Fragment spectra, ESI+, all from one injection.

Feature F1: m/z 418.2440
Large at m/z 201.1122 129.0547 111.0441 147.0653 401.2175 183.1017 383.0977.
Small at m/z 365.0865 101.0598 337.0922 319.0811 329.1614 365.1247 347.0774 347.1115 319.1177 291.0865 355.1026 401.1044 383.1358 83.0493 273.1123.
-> Ion formula C20H36NO8+; adduct and structure open. Elutes at 1.4 min.

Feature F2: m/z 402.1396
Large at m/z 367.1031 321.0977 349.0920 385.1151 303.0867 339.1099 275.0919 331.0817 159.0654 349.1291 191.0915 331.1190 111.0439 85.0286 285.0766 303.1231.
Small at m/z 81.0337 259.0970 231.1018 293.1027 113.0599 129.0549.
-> Likely formula C17H20O10 ([M+NH4]+, ion C17H24NO10+). Elutes at 1.4 min.

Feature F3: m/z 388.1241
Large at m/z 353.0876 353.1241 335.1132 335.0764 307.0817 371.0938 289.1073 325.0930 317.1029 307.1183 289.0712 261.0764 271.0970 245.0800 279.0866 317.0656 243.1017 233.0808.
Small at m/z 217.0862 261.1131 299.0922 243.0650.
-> Likely formula C16H18O10 ([M+NH4]+, ion C16H22NO10+). Elutes at 1.4 min.

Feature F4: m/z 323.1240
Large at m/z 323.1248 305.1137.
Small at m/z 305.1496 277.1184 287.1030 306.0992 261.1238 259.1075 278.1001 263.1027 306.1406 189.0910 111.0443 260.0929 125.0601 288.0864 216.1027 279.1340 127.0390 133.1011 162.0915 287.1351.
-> Ion formula C15H19N2O6+; adduct and structure open. Elutes at 1.4 min.

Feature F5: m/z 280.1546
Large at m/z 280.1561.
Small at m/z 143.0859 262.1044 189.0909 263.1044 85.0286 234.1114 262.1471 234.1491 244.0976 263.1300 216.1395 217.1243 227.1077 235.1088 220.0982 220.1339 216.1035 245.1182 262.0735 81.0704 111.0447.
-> Ion formula C15H22NO4+; adduct and structure open. Elutes at 1.4 min.

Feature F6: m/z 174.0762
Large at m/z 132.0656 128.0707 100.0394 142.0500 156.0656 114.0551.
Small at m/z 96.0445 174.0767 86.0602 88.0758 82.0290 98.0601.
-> Likely formula C7H11NO4 ([M+H]+, ion C7H12NO4+). Elutes at 1.4 min.

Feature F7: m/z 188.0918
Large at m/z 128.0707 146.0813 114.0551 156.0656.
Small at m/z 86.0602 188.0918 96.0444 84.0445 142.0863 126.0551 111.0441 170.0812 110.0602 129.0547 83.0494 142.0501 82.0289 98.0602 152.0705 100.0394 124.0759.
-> Ion formula C8H14NO4+; adduct and structure open. Likely class: Organooxygen compounds. Elutes at 1.4 min.

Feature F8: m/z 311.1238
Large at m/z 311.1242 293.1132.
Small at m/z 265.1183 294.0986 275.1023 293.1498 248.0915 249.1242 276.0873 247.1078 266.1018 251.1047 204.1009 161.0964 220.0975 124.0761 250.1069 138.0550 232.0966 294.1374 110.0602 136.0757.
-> Likely formula C14H18N2O6 ([M+H]+, ion C14H19N2O6+). Elutes at 1.5 min.

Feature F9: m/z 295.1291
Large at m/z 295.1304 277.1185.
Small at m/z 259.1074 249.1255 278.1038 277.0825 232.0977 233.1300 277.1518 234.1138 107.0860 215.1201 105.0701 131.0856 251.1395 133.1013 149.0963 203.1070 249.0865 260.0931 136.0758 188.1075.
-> Peaks explained: 277.1185 C14H17N2O4+, 259.1074 C14H15N2O3+, 232.0977 C13H14NO3+, 107.0860 C8H11+. Ion formula C14H19N2O5+; adduct and structure open. Elutes at 1.5 min.

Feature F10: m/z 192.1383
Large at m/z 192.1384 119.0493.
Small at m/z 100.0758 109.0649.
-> Ion formula C12H18NO+; adduct and structure open. Elutes at 1.5 min.

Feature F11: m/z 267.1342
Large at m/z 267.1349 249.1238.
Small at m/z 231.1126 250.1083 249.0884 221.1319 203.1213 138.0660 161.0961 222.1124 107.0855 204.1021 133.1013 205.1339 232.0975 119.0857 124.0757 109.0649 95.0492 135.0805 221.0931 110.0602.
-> Assigned ions: 250.1083 C13H16NO4+, 249.1238 C13H17N2O3+, 231.1126 C13H15N2O2+. Ion formula C13H19N2O4+; adduct and structure open. Elutes at 1.5 min.

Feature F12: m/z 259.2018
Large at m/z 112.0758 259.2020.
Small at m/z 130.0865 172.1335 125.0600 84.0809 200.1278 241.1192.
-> Peaks explained: 172.1335 C9H18NO2+, 130.0865 C6H12NO2+, 112.0758 C6H10NO+. Ion formula C13H27N2O3+; adduct and structure open. Elutes at 1.6 min.

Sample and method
Source given for the study: environmental samples
Mass spectrometer: Q Exactive
Study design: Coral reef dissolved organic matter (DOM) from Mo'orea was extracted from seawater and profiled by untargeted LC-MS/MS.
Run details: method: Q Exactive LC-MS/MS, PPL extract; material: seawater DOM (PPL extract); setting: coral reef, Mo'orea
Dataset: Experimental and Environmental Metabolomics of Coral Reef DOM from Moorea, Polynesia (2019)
